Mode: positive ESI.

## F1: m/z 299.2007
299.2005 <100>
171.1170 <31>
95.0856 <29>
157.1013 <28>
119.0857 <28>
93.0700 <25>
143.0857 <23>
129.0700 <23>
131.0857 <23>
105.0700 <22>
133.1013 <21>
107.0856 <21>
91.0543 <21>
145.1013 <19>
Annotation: The ion is C20H27O2+. (p = 1.00). Retention time: 478 s.
Peaks:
  91.0543 C7H7+
  93.0700 C7H9+
  95.0856 C7H11+
  105.0700 C8H9+
  107.0856 C8H11+
  119.0857 C9H11+
  129.0700 C10H9+
  131.0857 C10H11+
  133.1013 C10H13+
  143.0857 C11H11+
  145.1013 C11H13+
  157.1013 C12H13+
  171.1170 C13H15+
  299.2005 C20H27O2+ (precursor)

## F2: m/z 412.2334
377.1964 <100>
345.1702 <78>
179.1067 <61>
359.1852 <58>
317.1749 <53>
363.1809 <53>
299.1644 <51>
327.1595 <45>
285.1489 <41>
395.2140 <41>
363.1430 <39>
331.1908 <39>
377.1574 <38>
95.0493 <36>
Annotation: Likely formula C21H30O7 ([M+NH4]+, ion C21H34NO7+). (p = 0.96). Retention time: 475 s.
Peaks:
  95.0493 C6H7O+
  179.1067 C11H15O2+
  285.1489 C18H21O3+
  299.1644 C19H23O3+
  317.1749 C19H25O4+ (loss of C2H9NO3)
  327.1595 C20H23O4+ (loss of CH11NO3)
  331.1908 C20H27O4+ (loss of CH7NO3)
  345.1702 C20H25O5+ (loss of CH9NO2)
  359.1852 C21H27O5+ (loss of 2 H2O + NH3)
  363.1809 C20H27O6+ (loss of CH7NO)
  377.1964 C21H29O6+ (loss of H2O + NH3)

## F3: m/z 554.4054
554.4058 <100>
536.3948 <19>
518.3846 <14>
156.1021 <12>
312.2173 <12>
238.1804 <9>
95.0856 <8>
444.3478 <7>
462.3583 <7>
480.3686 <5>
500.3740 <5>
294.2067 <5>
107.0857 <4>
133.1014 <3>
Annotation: Likely formula C31H55NO7 ([M+H]+, ion C31H56NO7+). (p = 0.89). Retention time: 474 s.
Peaks:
  95.0856 C7H11+
  107.0857 C8H11+
  133.1014 C10H13+
  156.1021 C8H14NO2+
  238.1804 C14H24NO2+
  294.2067 C17H28NO3+
  312.2173 C17H30NO4+
  444.3478 C28H46NO3+
  462.3583 C28H48NO4+ (loss of C3H8O3)
  480.3686 C28H50NO5+ (loss of C3H6O2)
  500.3740 C31H50NO4+ (loss of 3 H2O)
  518.3846 C31H52NO5+ (loss of 2 H2O)
  536.3948 C31H54NO6+ (loss of H2O)
  554.4058 C31H56NO7+ (precursor)

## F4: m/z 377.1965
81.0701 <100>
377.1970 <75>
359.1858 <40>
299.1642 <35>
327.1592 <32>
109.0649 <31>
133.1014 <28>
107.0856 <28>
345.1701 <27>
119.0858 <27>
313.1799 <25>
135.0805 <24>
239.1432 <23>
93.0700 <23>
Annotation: The ion is C21H29O6+. (p = 1.00). Retention time: 477 s.
Peaks:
  81.0701 C6H9+
  93.0700 C7H9+
  107.0856 C8H11+
  109.0649 C7H9O+
  119.0858 C9H11+
  133.1014 C10H13+
  135.0805 C9H11O+
  239.1432 C17H19O+
  299.1642 C19H23O3+ (loss of C2H6O3)
  313.1799 C20H25O3+ (loss of CH2O2 + H2O)
  327.1592 C20H23O4+ (loss of CH6O2)
  345.1701 C20H25O5+ (loss of CH4O)
  359.1858 C21H27O5+ (loss of H2O)
  377.1970 C21H29O6+ (precursor)

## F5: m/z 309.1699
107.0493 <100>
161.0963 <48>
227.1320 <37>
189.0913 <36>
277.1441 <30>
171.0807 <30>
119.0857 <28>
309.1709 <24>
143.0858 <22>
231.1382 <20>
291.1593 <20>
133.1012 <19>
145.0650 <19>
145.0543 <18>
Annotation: The ion is C17H25O5+. (p = 1.00). Retention time: 479 s.
Peaks:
  107.0493 C7H7O+
  119.0857 C9H11+
  133.1012 C10H13+
  143.0858 C11H11+
  145.0650 C10H9O+
  161.0963 C11H13O+
  189.0913 C12H13O2+
  231.1382 C15H19O2+ (loss of C2H6O3)
  277.1441 C16H21O4+ (loss of CH4O)
  291.1593 C17H23O4+ (loss of H2O)
  309.1709 C17H25O5+ (precursor)

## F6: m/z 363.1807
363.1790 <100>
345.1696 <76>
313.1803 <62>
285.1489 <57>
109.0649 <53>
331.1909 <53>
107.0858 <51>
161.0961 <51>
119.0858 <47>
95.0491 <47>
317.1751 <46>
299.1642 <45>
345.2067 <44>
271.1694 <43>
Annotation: The ion is C20H27O6+. (p = 1.00). Retention time: 476 s.
Peaks:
  95.0491 C6H7O+
  107.0858 C8H11+
  109.0649 C7H9O+
  119.0858 C9H11+
  161.0961 C11H13O+
  271.1694 C18H23O2+ (loss of C2H4O4)
  285.1489 C18H21O3+ (loss of C2H6O3)
  299.1642 C19H23O3+ (loss of CH2O2 + H2O)
  317.1751 C19H25O4+ (loss of CH2O2)
  345.1696 C20H25O5+ (loss of H2O)
  363.1790 C20H27O6+ (precursor)

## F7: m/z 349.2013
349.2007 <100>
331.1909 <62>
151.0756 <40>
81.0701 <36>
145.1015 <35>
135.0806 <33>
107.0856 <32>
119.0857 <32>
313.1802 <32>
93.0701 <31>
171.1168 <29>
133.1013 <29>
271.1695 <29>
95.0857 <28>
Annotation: The ion is C20H29O5+. (p = 1.00). Retention time: 480 s.
Peaks:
  81.0701 C6H9+
  93.0701 C7H9+
  95.0857 C7H11+
  107.0856 C8H11+
  119.0857 C9H11+
  133.1013 C10H13+
  135.0806 C9H11O+
  145.1015 C11H13+
  151.0756 C9H11O2+
  171.1168 C13H15+
  271.1695 C18H23O2+ (loss of C2H6O3)
  313.1802 C20H25O3+ (loss of 2 H2O)
  331.1909 C20H27O4+ (loss of H2O)
  349.2007 C20H29O5+ (precursor)

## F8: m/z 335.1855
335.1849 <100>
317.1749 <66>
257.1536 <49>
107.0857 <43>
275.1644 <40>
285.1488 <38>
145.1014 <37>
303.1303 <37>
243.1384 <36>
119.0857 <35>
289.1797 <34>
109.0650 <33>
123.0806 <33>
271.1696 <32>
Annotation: The ion is C19H27O5+. (p = 1.00). Retention time: 478 s.
Peaks:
  107.0857 C8H11+
  109.0650 C7H9O+
  119.0857 C9H11+
  123.0806 C8H11O+
  145.1014 C11H13+
  243.1384 C16H19O2+ (loss of C3H8O3)
  257.1536 C17H21O2+ (loss of C2H6O3)
  271.1696 C18H23O2+ (loss of CH2O2 + H2O)
  275.1644 C17H23O3+ (loss of C2H4O2)
  285.1488 C18H21O3+ (loss of CH6O2)
  289.1797 C18H25O3+ (loss of CH2O2)
  317.1749 C19H25O4+ (loss of H2O)
  335.1849 C19H27O5+ (precursor)

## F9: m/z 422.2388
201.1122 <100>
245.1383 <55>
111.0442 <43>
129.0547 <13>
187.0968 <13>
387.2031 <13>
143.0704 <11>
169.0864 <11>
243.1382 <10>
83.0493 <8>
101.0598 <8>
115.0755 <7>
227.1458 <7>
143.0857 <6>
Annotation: Likely formula C19H32O9 ([M+NH4]+, ion C19H36NO9+). (p = 0.94). Retention time: 480 s.
Peaks:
  83.0493 C5H7O+
  101.0598 C5H9O2+
  111.0442 C6H7O2+
  115.0755 C6H11O2+
  129.0547 C6H9O3+
  143.0704 C7H11O3+
  143.0857 C11H11+
  169.0864 C9H13O3+
  187.0968 C9H15O4+
  201.1122 C10H17O4+
  243.1382 C16H19O2+
  245.1383 C12H21O5+

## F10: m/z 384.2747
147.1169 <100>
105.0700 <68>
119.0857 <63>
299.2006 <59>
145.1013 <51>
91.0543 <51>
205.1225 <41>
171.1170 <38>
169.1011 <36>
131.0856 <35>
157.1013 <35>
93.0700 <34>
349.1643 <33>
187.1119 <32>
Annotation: Likely formula C21H34O5 ([M+NH4]+, ion C21H38NO5+). (p = 0.99). Retention time: 478 s.
Peaks:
  91.0543 C7H7+
  93.0700 C7H9+
  105.0700 C8H9+
  119.0857 C9H11+
  131.0856 C10H11+
  145.1013 C11H13+
  147.1169 C11H15+
  157.1013 C12H13+
  169.1011 C13H13+
  171.1170 C13H15+
  187.1119 C13H15O+
  205.1225 C13H17O2+
  299.2006 C20H27O2+ (loss of CH11NO3)

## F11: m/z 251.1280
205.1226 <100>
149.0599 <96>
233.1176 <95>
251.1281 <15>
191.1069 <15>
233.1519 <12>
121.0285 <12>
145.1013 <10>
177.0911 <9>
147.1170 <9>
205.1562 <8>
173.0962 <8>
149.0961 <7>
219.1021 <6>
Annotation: The ion is C14H19O4+. Class: Organooxygen compounds. (p = 1.00). Retention time: 475 s.
Peaks:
  121.0285 C7H5O2+
  145.1013 C11H13+
  147.1170 C11H15+
  149.0599 C9H9O2+
  149.0961 C10H13O+
  173.0962 C12H13O+ (loss of C2H6O3)
  177.0911 C11H13O2+ (loss of C3H6O2)
  191.1069 C12H15O2+ (loss of C2H4O2)
  205.1226 C13H17O2+ (loss of CH2O2)
  219.1021 C13H15O3+ (loss of CH4O)
  233.1176 C14H17O3+ (loss of H2O)
  251.1281 C14H19O4+ (precursor)

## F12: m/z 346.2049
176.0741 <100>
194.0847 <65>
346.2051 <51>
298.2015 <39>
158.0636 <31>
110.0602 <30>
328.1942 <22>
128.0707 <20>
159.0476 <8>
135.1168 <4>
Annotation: Best ion formula, uncertain: C17H32NO4S+. (p = 0.87). Retention time: 479 s.
Peaks:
  110.0602 C6H8NO+
  128.0707 C6H10NO2+
  135.1168 C10H15+
  158.0636 C7H12NOS+
  159.0476 C7H11O2S+
  176.0741 C7H14NO2S+
  194.0847 C7H16NO3S+
  298.2015 C16H28NO4+ (loss of CH4S)
  328.1942 C17H30NO3S+ (loss of H2O)
  346.2051 C17H32NO4S+ (precursor)

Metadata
Source given for the study: Ocean Environmental Samples
MS platform: Q Exactive
Sample: method: Q Exactive
Data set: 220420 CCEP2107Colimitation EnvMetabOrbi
